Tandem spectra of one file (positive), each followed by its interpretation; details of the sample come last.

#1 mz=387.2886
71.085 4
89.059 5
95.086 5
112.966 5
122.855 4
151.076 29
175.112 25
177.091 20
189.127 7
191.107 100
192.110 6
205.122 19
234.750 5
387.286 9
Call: Tentative composition C25H39O3+. (p = 0.89). Elutes at 7.3 min.
Annotated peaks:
  m/z 95.086 C7H11+
  m/z 151.076 C9H11O2+
  m/z 175.112 C12H15O+
  m/z 177.091 C11H13O2+
  m/z 189.127 C13H17O+
  m/z 191.107 C12H15O2+
  m/z 205.122 C13H17O2+
  m/z 387.286 C25H39O3+ (precursor)

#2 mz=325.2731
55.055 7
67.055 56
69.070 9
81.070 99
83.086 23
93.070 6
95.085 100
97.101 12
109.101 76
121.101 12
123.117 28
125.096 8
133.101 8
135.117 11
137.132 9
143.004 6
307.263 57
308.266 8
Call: Ion formula C20H37O3+; adduct and structure open. (p = 1.00). Elutes at 7.3 min.
Annotated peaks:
  m/z 55.055 C4H7+
  m/z 67.055 C5H7+
  m/z 69.070 C5H9+
  m/z 81.070 C6H9+
  m/z 83.086 C6H11+
  m/z 93.070 C7H9+
  m/z 95.085 C7H11+
  m/z 97.101 C7H13+
  m/z 109.101 C8H13+
  m/z 121.101 C9H13+
  m/z 123.117 C9H15+
  m/z 125.096 C8H13O+
  m/z 133.101 C10H13+
  m/z 135.117 C10H15+
  m/z 137.132 C10H17+
  m/z 307.263 C20H35O2+ (loss of H2O)

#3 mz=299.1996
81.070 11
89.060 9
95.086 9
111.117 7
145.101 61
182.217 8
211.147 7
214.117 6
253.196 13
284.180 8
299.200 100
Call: Ion formula C20H27O2+; adduct and structure open. (p = 0.99). Elutes at 7.3 min.
Annotated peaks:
  m/z 81.070 C6H9+
  m/z 95.086 C7H11+
  m/z 111.117 C8H15+
  m/z 145.101 C11H13+
  m/z 211.147 C16H19+ (loss of C4H8O2)
  m/z 253.196 C19H25+ (loss of CH2O2)
  m/z 299.200 C20H27O2+ (precursor)

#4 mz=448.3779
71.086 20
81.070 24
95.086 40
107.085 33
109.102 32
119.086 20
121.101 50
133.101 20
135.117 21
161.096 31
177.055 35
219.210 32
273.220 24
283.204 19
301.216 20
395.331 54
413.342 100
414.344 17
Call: Ion formula C28H50NO3+; adduct and structure open. (p = 1.00). Elutes at 7.4 min.
Annotated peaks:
  m/z 71.086 C5H11+
  m/z 81.070 C6H9+
  m/z 95.086 C7H11+
  m/z 107.085 C8H11+
  m/z 109.102 C8H13+
  m/z 119.086 C9H11+
  m/z 121.101 C9H13+
  m/z 133.101 C10H13+
  m/z 135.117 C10H15+
  m/z 161.096 C11H13O+
  m/z 177.055 C10H9O3+
  m/z 219.210 C16H27+
  m/z 273.220 C19H29O+
  m/z 395.331 C28H43O+ (loss of 2 H2O + NH3)
  m/z 413.342 C28H45O2+ (loss of H2O + NH3)

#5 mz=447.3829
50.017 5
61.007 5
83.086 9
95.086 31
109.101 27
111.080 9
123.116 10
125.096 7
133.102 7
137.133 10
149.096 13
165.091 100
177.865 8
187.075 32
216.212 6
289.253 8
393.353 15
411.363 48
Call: Ion formula C29H51O3+; adduct and structure open. Likely class: Prenol lipids. (p = 0.93). Elutes at 7.6 min.
Annotated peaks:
  m/z 83.086 C6H11+
  m/z 95.086 C7H11+
  m/z 109.101 C8H13+
  m/z 111.080 C7H11O+
  m/z 123.116 C9H15+
  m/z 125.096 C8H13O+
  m/z 133.102 C10H13+
  m/z 137.133 C10H17+
  m/z 149.096 C10H13O+
  m/z 165.091 C10H13O2+
  m/z 289.253 C20H33O+
  m/z 393.353 C29H45+ (loss of 3 H2O)
  m/z 411.363 C29H47O+ (loss of 2 H2O)

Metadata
Organism: Rattus norvegicus
Mass spectrometer: maXis
Preparation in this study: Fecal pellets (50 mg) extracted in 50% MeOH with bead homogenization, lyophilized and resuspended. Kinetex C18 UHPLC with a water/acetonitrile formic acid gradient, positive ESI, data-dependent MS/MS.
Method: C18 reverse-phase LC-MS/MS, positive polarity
Material: feces
Study: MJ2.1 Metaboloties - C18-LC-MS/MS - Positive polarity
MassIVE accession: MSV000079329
